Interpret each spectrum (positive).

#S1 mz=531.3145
86.0966 100 C5H12N+
136.0759 77 C8H10NO+
147.0764 43 C5H11N2O3+
218.1148 37
265.1184 27 C13H17N2O4+
72.0811 24 C4H10N+
293.1130 23
296.1975 20 C15H26N3O3+
130.0503 20 C5H8NO3+
173.1295 16 C8H17N2O2+
102.0552 12 C4H8NO2+
201.1241 8 C9H17N2O3+
129.1021 8 C6H13N2O+
201.0880 8
183.1133 7 C9H15N2O2+
70.0654 7 C4H8N+
182.0818 7 C9H12NO3+
84.0445 6 C4H6NO+
187.1434 6
245.1105 5 C5H17N4O7+
261.1980 5
449.8562 5
126.0916 5 C7H12NO+
Result: Ion C23H43N6O8+, likely [M+H]+ of C23H42N6O8; structure open. This ion alone may not settle the call. Estimated probability 0.92. Retention time: 72 s.

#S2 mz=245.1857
86.0966 100 C5H12N+ (loss of C7H13NO3)
85.0286 59 C4H5O2+ (loss of C8H20N2O)
238.0388 41
220.0290 21
236.0240 15
70.0655 12 C4H8N+ (loss of C8H17NO3)
187.0963 11
210.0438 10
147.1131 8 C6H15N2O2+ (loss of C6H10O)
206.0126 6
132.1019 4 C6H14NO2+ (loss of C6H11NO)
84.0809 4 C5H10N+ (loss of C7H15NO3)
202.0181 4
60.0812 3
56.9652 3
130.0865 3
69.0701 2
Result: Ion C12H25N2O3+, likely [M+H]+ of C12H24N2O3; structure open. Estimated probability 0.98. Retention time: 73 s.
Candidates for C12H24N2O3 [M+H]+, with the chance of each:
  8% Isoleucylisoleucine, CCC(C)C(N)C(=O)NC(C(=O)O)C(C)CC
  5% H-Leu-Ile-OH, CCC(C)C(NC(=O)C(N)CC(C)C)C(=O)O
  5% Leucylleucine, CC(C)CC(N)C(=O)NC(CC(C)C)C(=O)O
  4% H-Ile-Leu-OH, CCC(C)C(N)C(=O)NC(CC(C)C)C(=O)O
  78% something else

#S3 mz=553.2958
553.2961 100 precursor
425.2376 46
379.2312 22
354.1979 22 C12H28N5O7+ (loss of C11H14NNaO)
152.0323 8 C5H7NNaO3+
241.1164 8 C9H18N2NaO4+
310.1760 8 C15H24N3O4+
407.2308 8
335.2042 7 C12H27N6O5+
508.2693 6
70.0653 6 C4H8N+
120.0807 6 C8H10N+
206.1000 5
Result: Ion C23H42N6NaO8+, likely [M+Na]+ of C23H42N6O8; structure open. Estimated probability 0.96. Retention time: 74 s.

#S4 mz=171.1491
89.0711 100 C3H9N2O+ (loss of C6H10)
171.1494 98 precursor
72.0447 73 C3H6NO+ (loss of C6H13N)
72.0812 26 C4H10N+ (loss of C5H9NO)
83.0857 17 C6H11+ (loss of C3H8N2O)
148.9771 11
86.0966 9 C5H12N+ (loss of C4H7NO)
55.0547 3
130.9659 2
Result: Ion C9H19N2O+, likely [M+H]+ of C9H18N2O; structure open. Estimated probability 0.97. Retention time: 76 s.
Candidates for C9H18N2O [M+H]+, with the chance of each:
  17% 3-Cyclohexyl-1,1-dimethylurea, CN(C)C(=O)NC1CCCCC1
  83% something else

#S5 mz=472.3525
86.0967 100 C5H12N+
185.1656 41 C10H21N2O+
70.0655 40 C4H8N+
72.0810 35 C4H10N+
129.1025 31 C6H13N2O+
178.0725 28 C7H8N5O+
84.0809 25 C5H10N+
213.1595 16 C11H21N2O2+
147.1129 16 C6H15N2O2+
187.1073 15 C8H15N2O3+
130.0863 11 C6H12NO2+
175.1194 11 C6H15N4O2+
203.1030 10 C8H15N2O4+
110.0714 10 C5H8N3+
157.1335 9 C8H17N2O+
143.1175 8 C7H15N2O+
260.1972 8 C12H26N3O3+
79.1038 7
71.9228 6
83.1122 5
Result: Ion C23H46N5O5+, likely [M+H]+ of C23H45N5O5; structure open. Class: Polypeptides. Estimated probability 0.92. Retention time: 77 s.

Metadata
Organism: Mus musculus
Acquired on: Q Exactive
Run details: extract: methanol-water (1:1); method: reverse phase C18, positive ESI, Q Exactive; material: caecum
Title: ABX 3D Mouse Plates 1-16
Accession: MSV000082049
